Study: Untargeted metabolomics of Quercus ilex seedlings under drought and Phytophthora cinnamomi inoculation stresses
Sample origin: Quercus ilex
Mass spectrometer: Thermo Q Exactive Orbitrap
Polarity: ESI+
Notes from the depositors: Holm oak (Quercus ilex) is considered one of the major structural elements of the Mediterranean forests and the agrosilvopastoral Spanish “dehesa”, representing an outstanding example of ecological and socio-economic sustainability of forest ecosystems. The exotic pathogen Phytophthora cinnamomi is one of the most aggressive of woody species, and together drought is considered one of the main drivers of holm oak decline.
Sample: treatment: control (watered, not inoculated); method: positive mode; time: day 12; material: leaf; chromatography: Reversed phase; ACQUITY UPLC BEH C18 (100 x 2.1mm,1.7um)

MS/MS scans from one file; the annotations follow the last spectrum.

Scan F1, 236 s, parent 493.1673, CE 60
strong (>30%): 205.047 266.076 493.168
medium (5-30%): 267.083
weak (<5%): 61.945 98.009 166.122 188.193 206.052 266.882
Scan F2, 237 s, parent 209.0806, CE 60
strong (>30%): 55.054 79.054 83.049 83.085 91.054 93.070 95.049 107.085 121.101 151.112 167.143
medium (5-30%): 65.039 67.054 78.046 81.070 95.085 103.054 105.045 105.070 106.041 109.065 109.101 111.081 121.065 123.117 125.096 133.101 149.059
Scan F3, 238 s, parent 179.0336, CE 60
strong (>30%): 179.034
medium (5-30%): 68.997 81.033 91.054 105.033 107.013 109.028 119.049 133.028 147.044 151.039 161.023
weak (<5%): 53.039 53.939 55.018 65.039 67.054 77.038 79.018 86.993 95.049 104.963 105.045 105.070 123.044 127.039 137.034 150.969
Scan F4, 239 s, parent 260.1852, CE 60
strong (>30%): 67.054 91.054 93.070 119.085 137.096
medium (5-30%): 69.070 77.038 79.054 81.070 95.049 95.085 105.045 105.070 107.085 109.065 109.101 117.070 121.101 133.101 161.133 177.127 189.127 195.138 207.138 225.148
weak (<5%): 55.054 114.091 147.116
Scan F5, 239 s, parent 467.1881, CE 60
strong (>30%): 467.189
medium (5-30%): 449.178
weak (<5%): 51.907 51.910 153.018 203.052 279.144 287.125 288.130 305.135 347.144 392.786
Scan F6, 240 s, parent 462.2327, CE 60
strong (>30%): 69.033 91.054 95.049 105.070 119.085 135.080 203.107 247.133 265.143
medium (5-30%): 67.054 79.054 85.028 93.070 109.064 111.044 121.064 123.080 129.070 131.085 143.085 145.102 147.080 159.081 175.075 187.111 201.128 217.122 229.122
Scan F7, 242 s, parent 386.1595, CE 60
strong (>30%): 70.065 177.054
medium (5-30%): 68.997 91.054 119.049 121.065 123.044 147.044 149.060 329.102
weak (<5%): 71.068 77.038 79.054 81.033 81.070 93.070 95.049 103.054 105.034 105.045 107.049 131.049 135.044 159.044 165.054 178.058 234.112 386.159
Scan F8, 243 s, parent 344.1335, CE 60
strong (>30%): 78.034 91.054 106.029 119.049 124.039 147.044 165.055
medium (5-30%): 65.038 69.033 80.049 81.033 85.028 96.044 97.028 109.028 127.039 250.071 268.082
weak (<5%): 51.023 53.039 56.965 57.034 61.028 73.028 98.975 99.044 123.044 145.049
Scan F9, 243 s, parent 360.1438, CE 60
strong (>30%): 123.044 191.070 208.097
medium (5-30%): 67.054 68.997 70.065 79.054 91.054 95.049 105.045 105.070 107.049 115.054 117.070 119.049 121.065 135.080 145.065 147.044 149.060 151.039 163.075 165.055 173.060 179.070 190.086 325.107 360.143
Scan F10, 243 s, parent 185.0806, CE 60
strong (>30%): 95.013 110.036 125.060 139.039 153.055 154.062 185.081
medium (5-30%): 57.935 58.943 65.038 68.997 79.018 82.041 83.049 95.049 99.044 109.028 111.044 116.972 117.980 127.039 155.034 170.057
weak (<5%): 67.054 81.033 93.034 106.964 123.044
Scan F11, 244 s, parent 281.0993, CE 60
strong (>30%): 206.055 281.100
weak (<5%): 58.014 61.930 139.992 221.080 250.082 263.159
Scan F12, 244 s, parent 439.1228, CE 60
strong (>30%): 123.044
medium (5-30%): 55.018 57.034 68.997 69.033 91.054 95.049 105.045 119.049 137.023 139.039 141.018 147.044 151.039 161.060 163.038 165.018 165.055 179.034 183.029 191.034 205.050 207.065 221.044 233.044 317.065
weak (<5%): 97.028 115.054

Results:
F1 (493.1673): Peaks explained: 267.083 C11H16NaO6+, 205.047 C9H10NaO4+. C22H30NaO11+; most likely C22H30O11 as [M+Na]+. No structure assigned.
Chance of each structure for C22H30O11 [M+Na]+: COc1cc(C(O)C(CO)Oc2c(OC)cc(C(O)C(O)CO)cc2OC)cc(OC)c1O (in silico) 18%; something else 82%
F2 (209.0806): The ion is C11H13O4+.
F3 (179.0336): Main product ions: 161.023 C9H5O3+, 151.039 C8H7O3+, 81.033 C5H5O+. The ion is C9H7O4+.
F4 (260.1852): C13H26NO4+; most likely C13H22O4 as [M+NH4]+. No structure assigned.
F5 (467.1881): Main product ions: 449.178 C21H30NaO9+, 287.125 C15H20NaO4+. C21H32NaO10+; most likely C21H32O10 as [M+Na]+. No structure assigned.
F6 (462.2327): Fragments: 265.143 C15H21O4+, 247.133 C15H19O3+, 135.080 C9H11O+, 119.085 C9H11+, 105.070 C8H9+, 91.054 C7H7+. C21H36NO10+; most likely C21H32O10 as [M+NH4]+. No structure assigned.
F7 (386.1595): The ion is C21H24NO6+. Another ion of the same compound would help confirm this.
F8 (344.1335): Fragment formulas: 165.055 C9H9O3+, 147.044 C9H7O2+, 119.049 C8H7O+, 91.054 C7H7+, 85.028 C4H5O2+, 81.033 C5H5O+. The ion is C15H22NO8+. Likely class: Organooxygen compounds.
F9 (360.1438): Main product ions: 208.097 C11H14NO3+, 191.070 C11H11O3+, 163.075 C10H11O2+, 123.044 C7H7O2+. The ion is C19H22NO6+. Likely class: Flavonoids.
F10 (185.0806): Fragments: 153.055 C8H9O3+, 139.039 C7H7O3+, 127.039 C6H7O3+, 125.060 C7H9O2+, 111.044 C6H7O2+, 95.013 C5H3O2+. C9H13O4+; most likely C9H12O4 as [M+H]+. No structure assigned. Likely class: Phenols.
Chance of each structure for C9H12O4 [M+H]+: 3,4,5-Trimethoxyphenol, COc1cc(O)cc(OC)c1OC 18%; 2,4,5-trimethoxyphenol, COc1cc(OC)c(OC)cc1O 6%; 2,3,5-trimethoxyphenol, COc1cc(O)c(OC)c(OC)c1 6%; something else 70%
F11 (281.0993): C12H18NaO6+; most likely C12H18O6 as [M+Na]+. No structure assigned.
Chance of each structure for C12H18O6 [M+Na]+: 3-[4-(hydroxymethyl)-2,6-dimethoxyphenoxy]propane-1,2-diol, COc1cc(CO)cc(OC)c1OCC(O)CO 12%; 3-(3,4,5-trimethoxyphenoxy)propane-1,2-diol, COc1cc(OCC(O)CO)cc(OC)c1OC 4%; something else 84%
F12 (439.1228): C20H23O11+; most likely C20H22O11 as [M+H]+. No structure assigned.
